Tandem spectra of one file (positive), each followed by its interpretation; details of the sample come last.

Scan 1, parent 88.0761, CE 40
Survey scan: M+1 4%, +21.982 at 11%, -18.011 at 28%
55.0547(6); 56.0498(2) C3H6N+ (loss of CH4O); 58.9954(2); 60.0447(3) C2H6NO+ (loss of C2H4);
61.0108(2); 69.9832(2); 70.0656(8) C4H8N+ (loss of H2O); 70.9800(2);
72.0448(19) C3H6NO+ (loss of CH4); 88.0760(100) precursor
ID: Composition C4H10NO+; not identified further. RT 42 s.
Candidates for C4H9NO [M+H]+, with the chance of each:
- Isobutyramide, CC(C)C(N)=O: 0.34
- Dimethylacetamide, CC(=O)N(C)C: 0.17
- Butyramide, CCCC(N)=O: 0.13
- 2-amino-2-methylcyclopropan-1-ol, CC1(N)CC1O: 0.04
- butanal oxime, CCCC=NO: 0.04
- something else: 0.28

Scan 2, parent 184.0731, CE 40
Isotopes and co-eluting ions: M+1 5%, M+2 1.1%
60.0813(10) C3H10N+; 71.0734(5); 86.0967(54) C5H12N+ (loss of H3PO4); 87.1004(2);
98.9844(8) H4O4P+ (loss of C5H11N); 104.1069(2); 106.0372(2); 124.9996(48) C2H6O4P+ (loss of C3H9N);
156.9745(2); 184.0729(100) precursor
ID: Composition C5H15NO4P+; not identified further. RT 42 s.
Candidates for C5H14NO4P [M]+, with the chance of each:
- Phosphocholine, C[N+](C)(C)CCOP(=O)([O-])O: 0.48
- something else: 0.52

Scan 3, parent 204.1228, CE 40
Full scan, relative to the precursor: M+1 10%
60.0813(13) C3H10N+ protonated trimethylamine; 85.0287(100) C4H5O2+ acylcarnitine marker; 86.0321(4); 133.0083(2);
144.1015(3) C7H14NO2+ (loss of C2H4O2); 145.0494(11) C6H9O4+ (piece *CC(CC(=O)O)OC(C)=O); 149.0233(1); 151.0167(1);
177.0257(1); 204.1225(41) precursor
ID: Level 2: Acetylcarnitine | C9H18NO4 | [M]+ | [N+](C)(C)(C)CC(CC(=O)O)OC(C)=O Shorthand CAR 2:0. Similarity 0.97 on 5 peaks. RT 42 s.

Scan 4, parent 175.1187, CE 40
56.9654(15); 60.0561(34); 70.0656(100) C4H8N+; 72.0812(24) C4H10N+;
84.9600(19); 113.0707(15); 116.0706(33) C5H10NO2+ (loss of CH5N3); 130.0976(13) C5H12N3O+ (loss of CH3NO);
159.0759(23); 175.1183(49) precursor
ID: Level 3: C6H14N4O2 | [M+H]+ | Arginine or isomer | OC(=O)C(N)CCCNC(=N)N. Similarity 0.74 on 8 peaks. RT 42 s.

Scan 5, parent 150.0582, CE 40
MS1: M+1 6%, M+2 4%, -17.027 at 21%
56.0500(100) C3H6N+ (loss of C2H6O2S); 61.0111(53) C2H5S+ (loss of C3H7NO2); 74.0241(7) C2H4NO2+ (loss of C3H8S); 74.0605(8) C3H8NO+ (loss of C2H4OS);
87.0266(12) C4H7S+ (loss of CH5NO2); 102.0551(26) C4H8NO2+ (loss of CH4S); 104.0530(91) C4H10NS+ (loss of CH2O2); 105.0559(4);
133.0315(68) C5H9O2S+ (loss of NH3); 150.0585(14) precursor
ID: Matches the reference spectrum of Methionine. Formula C5H11NO2S, ion [M+H]+, structure CSCCC(N)C(=O)O. RT 43 s.

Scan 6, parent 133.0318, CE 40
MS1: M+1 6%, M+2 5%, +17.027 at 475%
57.0341(6) C3H5O+ (loss of C2H4OS); 58.9956(10) C2H3S+ (loss of C3H6O2); 61.0112(71) C2H5S+ (loss of C3H4O2); 74.0241(14);
85.0112(9) C4H5S+ (loss of CH4O2); 85.0287(14) C4H5O2+ (loss of CH4S); 87.0266(100) C4H7S+ (loss of CH2O2); 87.1004(16);
105.0009(5) C3H5O2S+ (loss of C2H4); 133.0316(46) precursor
ID: Composition C5H9O2S+; not identified further. RT 43 s.

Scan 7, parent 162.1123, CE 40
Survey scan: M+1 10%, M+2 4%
60.0813(26) C3H10N+; 77.0391(10) C6H5+ (loss of CH11NO3); 84.9601(9); 85.0290(13) C4H5O2+ (loss of C3H11NO);
102.0916(10) C5H12NO+ (loss of C2H4O2); 103.0392(32) C4H7O3+ (loss of C3H9N); 121.0648(9); 133.0285(21);
135.0444(19); 162.1124(100) precursor
ID: Composition C7H16NO3+; not identified further. RT 43 s.

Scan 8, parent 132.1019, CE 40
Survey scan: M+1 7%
58.9955(4); 61.0111(26); 69.0704(9) C5H9+ (loss of CH5NO2); 74.0243(2);
85.0114(2); 85.0288(5); 86.0967(100) C5H12N+ (loss of CH2O2); 87.0266(39);
87.1004(7); 90.0552(15) C3H8NO2+ (loss of C3H6)
ID: Ion C6H14NO2+, likely [M+H]+ of C6H13NO2; structure open. RT 43 s.
Candidates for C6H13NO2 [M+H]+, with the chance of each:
- Leucine, CC(C)CC(N)C(=O)O: 0.28
- Isoleucine, CCC(C)C(N)C(=O)O: 0.13
- Norleucine, CCCCC(N)C(=O)O: 0.03
- something else: 0.56

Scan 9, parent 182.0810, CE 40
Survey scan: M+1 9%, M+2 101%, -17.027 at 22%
91.0545(22) C7H7+ (loss of C2H5NO3); 95.0494(11) C6H7O+ (loss of C3H5NO2); 105.0336(36) C7H5O+ (loss of C2H7NO2); 119.0491(30) C8H7O+ (loss of CH5NO2);
123.0441(43) C7H7O2+ (loss of C2H5NO); 136.0755(100) C8H10NO+ (loss of CH2O2); 137.0788(8); 147.0438(17) C9H7O2+ (loss of H2O + NH3);
165.0543(45) C9H9O3+ (loss of NH3); 182.0808(7) precursor
ID: Composition C9H12NO3+; not identified further. RT 43 s.

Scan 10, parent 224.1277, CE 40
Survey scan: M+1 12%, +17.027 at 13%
58.0657(11) C3H8N+; 60.0814(7) C3H10N+; 77.0388(6) C6H5+; 79.0546(18) C6H7+;
91.0545(13) C7H7+; 93.0701(51) C7H9+; 119.0487(3) C8H7O+; 121.0648(18) C8H9O+;
165.0543(30) C9H9O3+ (loss of C3H9N); 224.1275(100) precursor
ID: Composition C12H18NO3+; not identified further. RT 43 s.
Candidates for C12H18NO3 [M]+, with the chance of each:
- tyrosine betaine, C[N+](C)(C)C(Cc1ccc(O)cc1)C(=O)O: 0.10
- C[N+](C)(C)CC(OC(=O)O)c1ccccc1 (in silico): 0.05
- something else: 0.85

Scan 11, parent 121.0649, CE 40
58.9951(15); 65.0390(20) C5H5+ (loss of C3H4O); 76.0221(30); 77.0395(11) C6H5+ (loss of C2H4O);
91.0549(24) C7H7+ (loss of CH2O); 93.0704(36) C7H9+ (loss of CO); 95.0496(17) C6H7O+ (loss of C2H2); 103.0546(13) C8H7+ (loss of H2O);
121.0645(100) precursor
ID: Composition C8H9O+; not identified further. RT 44 s.

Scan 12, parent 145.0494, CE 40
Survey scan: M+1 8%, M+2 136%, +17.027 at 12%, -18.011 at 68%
60.0812(19); 71.0495(44) C4H7O+ (loss of C2H2O3); 72.0810(35); 84.9600(33);
86.0602(18); 87.0443(100) C4H7O2+ (loss of C2H2O2); 99.0442(76) C5H7O2+ (loss of CH2O2); 117.0394(39);
118.0658(21); 127.0397(20) C6H7O3+ (loss of H2O)
ID: Composition C6H9O4+; not identified further. RT 44 s.

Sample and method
Organism or sample type: Homo sapiens
Acquired on: Thermo Q Exactive HF-X Orbitrap
This injection: genotype: ESRP1 knockdown (shRNA); material: gastric cancer cells; strain: SNU-668 Erastin-resistant; method: positive ion mode; chromatography: Reversed phase; ACQUITY UPLC HSS T3 (100 x 2.1 mm, 1.8 µm); sample source: siESRP1_6
Data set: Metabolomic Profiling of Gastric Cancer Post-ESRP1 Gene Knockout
